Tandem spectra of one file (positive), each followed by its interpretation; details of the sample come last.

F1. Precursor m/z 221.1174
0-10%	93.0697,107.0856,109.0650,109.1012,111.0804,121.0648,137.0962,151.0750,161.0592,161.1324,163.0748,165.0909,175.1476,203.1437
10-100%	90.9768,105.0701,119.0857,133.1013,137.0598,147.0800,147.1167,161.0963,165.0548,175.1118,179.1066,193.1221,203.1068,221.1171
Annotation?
Ion formula C13H17O3+; adduct and structure open. Retention 840 s.
Annotated peaks: 93.0697 C7H9+ (loss of C6H8O3); 105.0701 C8H9+ (loss of C5H8O3); 107.0856 C8H11+ (loss of C5H6O3); 109.0650 C7H9O+ (loss of C6H8O2); 109.1012 C8H13+ (loss of C5H4O3); 111.0804 C7H11O+ (loss of C6H6O2); 119.0857 C9H11+ (loss of C4H6O3); 121.0648 C8H9O+ (loss of C5H8O2); 133.1013 C10H13+ (loss of C3H4O3); 137.0598 C8H9O2+ (loss of C5H8O); 137.0962 C9H13O+ (loss of C4H4O2); 147.0800 C10H11O+ (loss of C3H6O2); 147.1167 C11H15+ (loss of C2H2O3); 151.0750 C9H11O2+ (loss of C4H6O); 161.0592 C10H9O2+ (loss of C3H8O); 161.0963 C11H13O+ (loss of C2H4O2); 163.0748 C10H11O2+ (loss of C3H6O); 165.0548 C9H9O3+ (loss of C4H8); 165.0909 C10H13O2+ (loss of C3H4O); 175.1118 C12H15O+ (loss of CH2O2); 179.1066 C11H15O2+ (loss of C2H2O); 193.1221 C12H17O2+ (loss of CO); 203.1068 C13H15O2+ (loss of H2O); 221.1171 C13H17O3+ (precursor)

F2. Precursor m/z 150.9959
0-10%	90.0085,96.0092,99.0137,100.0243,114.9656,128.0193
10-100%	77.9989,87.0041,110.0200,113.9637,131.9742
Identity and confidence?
Unassigned. Retention 795 s.

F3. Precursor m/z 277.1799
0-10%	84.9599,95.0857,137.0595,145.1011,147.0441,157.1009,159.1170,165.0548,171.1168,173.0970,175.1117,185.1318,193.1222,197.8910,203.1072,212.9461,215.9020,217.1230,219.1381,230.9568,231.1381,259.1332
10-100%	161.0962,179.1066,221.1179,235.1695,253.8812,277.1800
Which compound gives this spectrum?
Ion formula C17H25O3+; adduct and structure open. Retention 834 s.
Annotated peaks: 137.0595 C8H9O2+ (loss of C9H16O); 145.1011 C11H13+ (loss of C6H12O3); 161.0962 C11H13O+ (loss of C6H12O2); 165.0548 C9H9O3+ (loss of C8H16); 171.1168 C13H15+ (loss of C4H10O3); 175.1117 C12H15O+ (loss of C5H10O2); 179.1066 C11H15O2+ (loss of C6H10O); 203.1072 C13H15O2+ (loss of C4H10O); 219.1381 C14H19O2+ (loss of C3H6O); 221.1179 C13H17O3+ (loss of C4H8); 231.1381 C15H19O2+ (loss of C2H6O); 235.1695 C15H23O2+ (loss of C2H2O); 277.1800 C17H25O3+ (precursor)

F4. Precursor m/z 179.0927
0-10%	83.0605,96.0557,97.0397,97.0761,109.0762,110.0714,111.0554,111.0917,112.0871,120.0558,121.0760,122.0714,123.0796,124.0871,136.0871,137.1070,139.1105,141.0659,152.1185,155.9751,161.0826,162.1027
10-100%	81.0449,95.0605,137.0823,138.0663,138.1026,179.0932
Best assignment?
Ion formula C8H11N4O+; adduct and structure open. Retention 783 s.
Annotated peaks: 81.0449 C4H5N2+ (loss of C4H6N2O); 95.0605 C5H7N2+ (loss of C3H4N2O); 96.0557 C4H6N3+ (loss of C4H5NO); 97.0397 C4H5N2O+ (loss of C4H6N2); 97.0761 C5H9N2+ (loss of C3H2N2O); 110.0714 C5H8N3+ (loss of C3H3NO); 111.0917 C6H11N2+ (loss of C2N2O); 120.0558 C6H6N3+ (loss of C2H5NO); 121.0760 C7H9N2+ (loss of CH2N2O); 122.0714 C6H8N3+ (loss of C2H3NO); 124.0871 C6H10N3+ (loss of C2HNO); 136.0871 C7H10N3+ (loss of HNCO); 137.0823 C6H9N4+ (loss of C2H2O); 138.0663 C6H8N3O+ (loss of C2H3N); 161.0826 C8H9N4+ (loss of H2O); 179.0932 C8H11N4O+ (precursor)

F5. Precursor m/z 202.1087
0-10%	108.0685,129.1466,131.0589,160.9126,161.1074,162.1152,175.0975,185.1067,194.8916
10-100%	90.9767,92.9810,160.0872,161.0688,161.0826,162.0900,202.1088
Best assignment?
Ion formula C10H12N5+; adduct and structure open. This ion alone may not settle the call. Retention 786 s.
Annotated peaks: 108.0685 C6H8N2+•; 160.0872 C9H10N3+ (loss of CH2N2); 161.0688 C7H7N5+•; 161.0826 C8H9N4+ (loss of C2H3N); 162.0900 C8H10N4+•; 175.0975 C9H11N4+ (loss of HCN); 202.1088 C10H12N5+ (precursor)

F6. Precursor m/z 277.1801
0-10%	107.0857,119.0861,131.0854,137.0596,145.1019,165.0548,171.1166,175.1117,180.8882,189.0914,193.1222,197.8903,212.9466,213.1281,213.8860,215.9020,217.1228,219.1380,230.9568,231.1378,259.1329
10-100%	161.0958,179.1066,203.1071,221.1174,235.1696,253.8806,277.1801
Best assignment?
Ion formula C17H25O3+; adduct and structure open. Retention 829 s.
Annotated peaks: 137.0596 C8H9O2+ (loss of C9H16O); 161.0958 C11H13O+ (loss of C6H12O2); 165.0548 C9H9O3+ (loss of C8H16); 175.1117 C12H15O+ (loss of C5H10O2); 179.1066 C11H15O2+ (loss of C6H10O); 203.1071 C13H15O2+ (loss of C4H10O); 221.1174 C13H17O3+ (loss of C4H8); 235.1696 C15H23O2+ (loss of C2H2O); 277.1801 C17H25O3+ (precursor)

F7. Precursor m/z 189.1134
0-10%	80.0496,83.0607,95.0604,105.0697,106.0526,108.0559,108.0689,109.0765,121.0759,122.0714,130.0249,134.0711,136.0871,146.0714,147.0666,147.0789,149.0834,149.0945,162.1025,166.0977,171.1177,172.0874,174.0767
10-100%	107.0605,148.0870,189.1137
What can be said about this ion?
Ion formula C10H13N4+; adduct and structure open. Retention 785 s.
Annotated peaks: 107.0605 C6H7N2+ (loss of C4H6N2); 147.0666 C7H7N4+ (loss of C3H6); 148.0870 C8H10N3+ (loss of C2H3N); 189.1137 C10H13N4+ (precursor)

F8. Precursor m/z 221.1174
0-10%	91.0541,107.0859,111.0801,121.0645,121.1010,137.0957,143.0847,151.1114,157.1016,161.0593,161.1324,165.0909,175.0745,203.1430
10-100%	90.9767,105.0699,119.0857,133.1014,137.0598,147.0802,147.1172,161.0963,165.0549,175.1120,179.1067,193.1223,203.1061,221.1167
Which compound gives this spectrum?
Ion formula C13H17O3+; adduct and structure open. Retention 813 s.
Annotated peaks: 91.0541 C7H7+ (loss of C6H10O3); 105.0699 C8H9+ (loss of C5H8O3); 107.0859 C8H11+ (loss of C5H6O3); 111.0801 C7H11O+ (loss of C6H6O2); 119.0857 C9H11+ (loss of C4H6O3); 121.0645 C8H9O+ (loss of C5H8O2); 121.1010 C9H13+ (loss of C4H4O3); 133.1014 C10H13+ (loss of C3H4O3); 137.0598 C8H9O2+ (loss of C5H8O); 137.0957 C9H13O+ (loss of C4H4O2); 143.0847 C11H11+ (loss of C2H6O3); 147.0802 C10H11O+ (loss of C3H6O2); 147.1172 C11H15+ (loss of C2H2O3); 151.1114 C10H15O+ (loss of C3H2O2); 157.1016 C12H13+ (loss of CH2O2 + H2O); 161.0593 C10H9O2+ (loss of C3H8O); 161.0963 C11H13O+ (loss of C2H4O2); 165.0549 C9H9O3+ (loss of C4H8); 165.0909 C10H13O2+ (loss of C3H4O); 175.0745 C11H11O2+ (loss of C2H6O); 175.1120 C12H15O+ (loss of CH2O2); 179.1067 C11H15O2+ (loss of C2H2O); 193.1223 C12H17O2+ (loss of CO); 203.1061 C13H15O2+ (loss of H2O); 221.1167 C13H17O3+ (precursor)

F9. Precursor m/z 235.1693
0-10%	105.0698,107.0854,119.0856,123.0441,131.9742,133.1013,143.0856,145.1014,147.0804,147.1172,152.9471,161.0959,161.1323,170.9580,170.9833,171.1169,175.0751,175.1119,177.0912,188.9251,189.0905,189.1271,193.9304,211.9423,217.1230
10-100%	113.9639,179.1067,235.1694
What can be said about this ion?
Ion formula C15H23O2+; adduct and structure open. Retention 805 s.
Annotated peaks: 105.0698 C8H9+ (loss of C7H14O2); 107.0854 C8H11+ (loss of C7H12O2); 119.0856 C9H11+ (loss of C6H12O2); 123.0441 C7H7O2+ (loss of C8H16); 133.1013 C10H13+ (loss of C5H10O2); 145.1014 C11H13+ (loss of C4H10O2); 147.0804 C10H11O+ (loss of C5H12O); 147.1172 C11H15+ (loss of C4H8O2); 161.0959 C11H13O+ (loss of C4H10O); 161.1323 C12H17+ (loss of C3H6O2); 171.1169 C13H15+ (loss of C2H8O2); 175.1119 C12H15O+ (loss of C3H8O); 177.0912 C11H13O2+ (loss of C4H10); 179.1067 C11H15O2+ (loss of C4H8); 189.1271 C13H17O+ (loss of C2H6O); 235.1694 C15H23O2+ (precursor)

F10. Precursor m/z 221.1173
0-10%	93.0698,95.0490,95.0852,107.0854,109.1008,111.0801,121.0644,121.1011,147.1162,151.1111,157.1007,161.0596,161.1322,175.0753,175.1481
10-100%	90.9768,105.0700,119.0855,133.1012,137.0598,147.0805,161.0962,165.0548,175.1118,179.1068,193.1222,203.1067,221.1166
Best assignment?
Ion formula C13H17O3+; adduct and structure open. Retention 824 s.
Annotated peaks: 93.0698 C7H9+ (loss of C6H8O3); 95.0490 C6H7O+ (loss of C7H10O2); 95.0852 C7H11+ (loss of C6H6O3); 105.0700 C8H9+ (loss of C5H8O3); 107.0854 C8H11+ (loss of C5H6O3); 109.1008 C8H13+ (loss of C5H4O3); 111.0801 C7H11O+ (loss of C6H6O2); 119.0855 C9H11+ (loss of C4H6O3); 121.0644 C8H9O+ (loss of C5H8O2); 121.1011 C9H13+ (loss of C4H4O3); 133.1012 C10H13+ (loss of C3H4O3); 137.0598 C8H9O2+ (loss of C5H8O); 147.0805 C10H11O+ (loss of C3H6O2); 147.1162 C11H15+ (loss of C2H2O3); 151.1111 C10H15O+ (loss of C3H2O2); 157.1007 C12H13+ (loss of CH2O2 + H2O); 161.0596 C10H9O2+ (loss of C3H8O); 161.0962 C11H13O+ (loss of C2H4O2); 165.0548 C9H9O3+ (loss of C4H8); 175.0753 C11H11O2+ (loss of C2H6O); 175.1118 C12H15O+ (loss of CH2O2); 179.1068 C11H15O2+ (loss of C2H2O); 193.1222 C12H17O2+ (loss of CO); 203.1067 C13H15O2+ (loss of H2O); 221.1166 C13H17O3+ (precursor)

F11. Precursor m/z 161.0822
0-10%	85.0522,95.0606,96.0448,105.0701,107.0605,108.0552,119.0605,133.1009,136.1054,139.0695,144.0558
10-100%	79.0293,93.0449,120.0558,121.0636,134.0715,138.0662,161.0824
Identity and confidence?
Ion formula C8H9N4+; adduct and structure open. Retention 785 s.
Annotated peaks: 79.0293 C4H3N2+ (loss of C4H6N2); 93.0449 C5H5N2+ (loss of C3H4N2); 120.0558 C6H6N3+ (loss of C2H3N); 121.0636 C6H7N3+•; 134.0715 C7H8N3+ (loss of HCN); 161.0824 C8H9N4+ (precursor)

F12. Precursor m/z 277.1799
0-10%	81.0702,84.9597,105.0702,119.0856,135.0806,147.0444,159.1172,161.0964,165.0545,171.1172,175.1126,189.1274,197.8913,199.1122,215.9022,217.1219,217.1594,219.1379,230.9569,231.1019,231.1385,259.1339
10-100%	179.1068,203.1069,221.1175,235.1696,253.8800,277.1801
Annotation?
Ion formula C17H25O3+; adduct and structure open. Retention 839 s.
Annotated peaks: 161.0964 C11H13O+ (loss of C6H12O2); 165.0545 C9H9O3+ (loss of C8H16); 175.1126 C12H15O+ (loss of C5H10O2); 179.1068 C11H15O2+ (loss of C6H10O); 203.1069 C13H15O2+ (loss of C4H10O); 221.1175 C13H17O3+ (loss of C4H8); 231.1385 C15H19O2+ (loss of C2H6O); 235.1696 C15H23O2+ (loss of C2H2O); 277.1801 C17H25O3+ (precursor)

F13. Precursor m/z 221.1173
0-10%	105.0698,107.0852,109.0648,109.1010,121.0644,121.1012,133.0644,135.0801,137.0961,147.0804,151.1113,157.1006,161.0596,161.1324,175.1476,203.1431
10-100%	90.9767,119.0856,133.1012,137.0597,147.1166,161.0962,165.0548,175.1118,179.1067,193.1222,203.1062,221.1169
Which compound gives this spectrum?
Ion formula C13H17O3+; adduct and structure open. Retention 834 s.
Annotated peaks: 105.0698 C8H9+ (loss of C5H8O3); 107.0852 C8H11+ (loss of C5H6O3); 109.0648 C7H9O+ (loss of C6H8O2); 109.1010 C8H13+ (loss of C5H4O3); 119.0856 C9H11+ (loss of C4H6O3); 121.0644 C8H9O+ (loss of C5H8O2); 121.1012 C9H13+ (loss of C4H4O3); 133.0644 C9H9O+ (loss of C4H8O2); 133.1012 C10H13+ (loss of C3H4O3); 135.0801 C9H11O+ (loss of C4H6O2); 137.0597 C8H9O2+ (loss of C5H8O); 137.0961 C9H13O+ (loss of C4H4O2); 147.0804 C10H11O+ (loss of C3H6O2); 147.1166 C11H15+ (loss of C2H2O3); 151.1113 C10H15O+ (loss of C3H2O2); 157.1006 C12H13+ (loss of CH2O2 + H2O); 161.0596 C10H9O2+ (loss of C3H8O); 161.0962 C11H13O+ (loss of C2H4O2); 165.0548 C9H9O3+ (loss of C4H8); 175.1118 C12H15O+ (loss of CH2O2); 179.1067 C11H15O2+ (loss of C2H2O); 193.1222 C12H17O2+ (loss of CO); 203.1062 C13H15O2+ (loss of H2O); 221.1169 C13H17O3+ (precursor)

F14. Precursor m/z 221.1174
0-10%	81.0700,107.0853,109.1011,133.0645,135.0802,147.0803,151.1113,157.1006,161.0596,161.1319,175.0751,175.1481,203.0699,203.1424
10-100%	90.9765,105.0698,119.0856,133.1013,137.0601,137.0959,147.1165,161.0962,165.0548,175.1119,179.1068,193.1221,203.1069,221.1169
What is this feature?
Ion formula C13H17O3+; adduct and structure open. Retention 829 s.
Annotated peaks: 81.0700 C6H9+ (loss of C7H8O3); 105.0698 C8H9+ (loss of C5H8O3); 107.0853 C8H11+ (loss of C5H6O3); 109.1011 C8H13+ (loss of C5H4O3); 119.0856 C9H11+ (loss of C4H6O3); 133.0645 C9H9O+ (loss of C4H8O2); 133.1013 C10H13+ (loss of C3H4O3); 135.0802 C9H11O+ (loss of C4H6O2); 137.0601 C8H9O2+ (loss of C5H8O); 137.0959 C9H13O+ (loss of C4H4O2); 147.0803 C10H11O+ (loss of C3H6O2); 147.1165 C11H15+ (loss of C2H2O3); 151.1113 C10H15O+ (loss of C3H2O2); 157.1006 C12H13+ (loss of CH2O2 + H2O); 161.0596 C10H9O2+ (loss of C3H8O); 161.0962 C11H13O+ (loss of C2H4O2); 165.0548 C9H9O3+ (loss of C4H8); 175.0751 C11H11O2+ (loss of C2H6O); 175.1119 C12H15O+ (loss of CH2O2); 179.1068 C11H15O2+ (loss of C2H2O); 193.1221 C12H17O2+ (loss of CO); 203.1069 C13H15O2+ (loss of H2O); 221.1169 C13H17O3+ (precursor)

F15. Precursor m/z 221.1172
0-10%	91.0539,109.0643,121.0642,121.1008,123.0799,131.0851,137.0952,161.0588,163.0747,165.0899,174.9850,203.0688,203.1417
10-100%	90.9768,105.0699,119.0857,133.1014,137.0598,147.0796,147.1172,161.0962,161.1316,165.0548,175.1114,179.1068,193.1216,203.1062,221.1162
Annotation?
Ion formula C13H17O3+; adduct and structure open. Retention 808 s.
Annotated peaks: 91.0539 C7H7+ (loss of C6H10O3); 105.0699 C8H9+ (loss of C5H8O3); 109.0643 C7H9O+ (loss of C6H8O2); 119.0857 C9H11+ (loss of C4H6O3); 121.0642 C8H9O+ (loss of C5H8O2); 121.1008 C9H13+ (loss of C4H4O3); 123.0799 C8H11O+ (loss of C5H6O2); 131.0851 C10H11+ (loss of C3H6O3); 133.1014 C10H13+ (loss of C3H4O3); 137.0598 C8H9O2+ (loss of C5H8O); 137.0952 C9H13O+ (loss of C4H4O2); 147.0796 C10H11O+ (loss of C3H6O2); 147.1172 C11H15+ (loss of C2H2O3); 161.0588 C10H9O2+ (loss of C3H8O); 161.0962 C11H13O+ (loss of C2H4O2); 163.0747 C10H11O2+ (loss of C3H6O); 165.0548 C9H9O3+ (loss of C4H8); 175.1114 C12H15O+ (loss of CH2O2); 179.1068 C11H15O2+ (loss of C2H2O); 193.1216 C12H17O2+ (loss of CO); 203.1062 C13H15O2+ (loss of H2O); 221.1162 C13H17O3+ (precursor)

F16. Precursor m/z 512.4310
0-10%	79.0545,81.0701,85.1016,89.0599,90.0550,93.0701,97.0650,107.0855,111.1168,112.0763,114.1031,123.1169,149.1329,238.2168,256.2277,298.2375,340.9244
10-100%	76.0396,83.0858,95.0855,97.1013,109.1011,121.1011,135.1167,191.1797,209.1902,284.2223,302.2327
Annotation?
Ion formula C30H58NO5+; adduct and structure open. Class: Carboxylic acids and derivatives. Retention 784 s.
Annotated peaks: 76.0396 C2H6NO2+; 79.0545 C6H7+; 81.0701 C6H9+; 83.0858 C6H11+; 85.1016 C6H13+; 93.0701 C7H9+; 95.0855 C7H11+; 97.0650 C6H9O+; 97.1013 C7H13+; 107.0855 C8H11+; 109.1011 C8H13+; 111.1168 C8H15+; 121.1011 C9H13+; 135.1167 C10H15+; 149.1329 C11H17+; 191.1797 C14H23+; 209.1902 C14H25O+; 256.2277 C15H30NO2+; 284.2223 C16H30NO3+; 298.2375 C17H32NO3+; 302.2327 C16H32NO4+

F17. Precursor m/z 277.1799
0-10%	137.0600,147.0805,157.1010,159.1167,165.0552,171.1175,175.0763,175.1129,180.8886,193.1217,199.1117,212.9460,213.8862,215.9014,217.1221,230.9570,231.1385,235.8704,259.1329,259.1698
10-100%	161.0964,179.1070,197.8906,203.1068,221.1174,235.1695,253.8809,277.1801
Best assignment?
Ion formula C17H25O3+; adduct and structure open. Retention 818 s.
Annotated peaks: 161.0964 C11H13O+ (loss of C6H12O2); 165.0552 C9H9O3+ (loss of C8H16); 179.1070 C11H15O2+ (loss of C6H10O); 203.1068 C13H15O2+ (loss of C4H10O); 221.1174 C13H17O3+ (loss of C4H8); 231.1385 C15H19O2+ (loss of C2H6O); 235.1695 C15H23O2+ (loss of C2H2O); 277.1801 C17H25O3+ (precursor)

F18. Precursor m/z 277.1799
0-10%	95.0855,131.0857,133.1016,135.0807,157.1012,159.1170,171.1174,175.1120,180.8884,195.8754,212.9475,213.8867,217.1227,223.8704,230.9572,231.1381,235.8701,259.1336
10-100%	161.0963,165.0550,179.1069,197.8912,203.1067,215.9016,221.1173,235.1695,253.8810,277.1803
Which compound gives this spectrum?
Ion formula C17H25O3+; adduct and structure open. Retention 812 s.
Annotated peaks: 133.1016 C10H13+ (loss of C7H12O3); 159.1170 C12H15+ (loss of C5H10O3); 161.0963 C11H13O+ (loss of C6H12O2); 165.0550 C9H9O3+ (loss of C8H16); 175.1120 C12H15O+ (loss of C5H10O2); 179.1069 C11H15O2+ (loss of C6H10O); 203.1067 C13H15O2+ (loss of C4H10O); 217.1227 C14H17O2+ (loss of C3H8O); 221.1173 C13H17O3+ (loss of C4H8); 235.1695 C15H23O2+ (loss of C2H2O); 277.1803 C17H25O3+ (precursor)

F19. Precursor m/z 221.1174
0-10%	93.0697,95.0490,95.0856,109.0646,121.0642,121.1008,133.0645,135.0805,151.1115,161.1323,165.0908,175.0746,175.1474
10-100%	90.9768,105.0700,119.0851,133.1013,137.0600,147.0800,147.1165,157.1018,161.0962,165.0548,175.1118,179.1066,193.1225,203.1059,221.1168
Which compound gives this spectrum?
Ion formula C13H17O3+; adduct and structure open. Retention 819 s.
Annotated peaks: 93.0697 C7H9+ (loss of C6H8O3); 95.0490 C6H7O+ (loss of C7H10O2); 95.0856 C7H11+ (loss of C6H6O3); 105.0700 C8H9+ (loss of C5H8O3); 109.0646 C7H9O+ (loss of C6H8O2); 119.0851 C9H11+ (loss of C4H6O3); 121.0642 C8H9O+ (loss of C5H8O2); 121.1008 C9H13+ (loss of C4H4O3); 133.0645 C9H9O+ (loss of C4H8O2); 133.1013 C10H13+ (loss of C3H4O3); 135.0805 C9H11O+ (loss of C4H6O2); 137.0600 C8H9O2+ (loss of C5H8O); 147.0800 C10H11O+ (loss of C3H6O2); 147.1165 C11H15+ (loss of C2H2O3); 151.1115 C10H15O+ (loss of C3H2O2); 157.1018 C12H13+ (loss of CH2O2 + H2O); 161.0962 C11H13O+ (loss of C2H4O2); 165.0548 C9H9O3+ (loss of C4H8); 165.0908 C10H13O2+ (loss of C3H4O); 175.0746 C11H11O2+ (loss of C2H6O); 175.1118 C12H15O+ (loss of CH2O2); 179.1066 C11H15O2+ (loss of C2H2O); 193.1225 C12H17O2+ (loss of CO); 203.1059 C13H15O2+ (loss of H2O); 221.1168 C13H17O3+ (precursor)

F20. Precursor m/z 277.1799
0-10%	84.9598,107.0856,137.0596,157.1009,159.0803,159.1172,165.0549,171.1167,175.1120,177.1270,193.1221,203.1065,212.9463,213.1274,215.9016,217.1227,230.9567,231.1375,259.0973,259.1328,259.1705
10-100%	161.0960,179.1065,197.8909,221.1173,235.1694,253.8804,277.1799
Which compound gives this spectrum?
Ion formula C17H25O3+; adduct and structure open. Retention 823 s.
Annotated peaks: 161.0960 C11H13O+ (loss of C6H12O2); 165.0549 C9H9O3+ (loss of C8H16); 175.1120 C12H15O+ (loss of C5H10O2); 179.1065 C11H15O2+ (loss of C6H10O); 203.1065 C13H15O2+ (loss of C4H10O); 217.1227 C14H17O2+ (loss of C3H8O); 221.1173 C13H17O3+ (loss of C4H8); 235.1694 C15H23O2+ (loss of C2H2O); 277.1799 C17H25O3+ (precursor)

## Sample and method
Source given for the study: environmental samples
Acquired on: Q Exactive
Run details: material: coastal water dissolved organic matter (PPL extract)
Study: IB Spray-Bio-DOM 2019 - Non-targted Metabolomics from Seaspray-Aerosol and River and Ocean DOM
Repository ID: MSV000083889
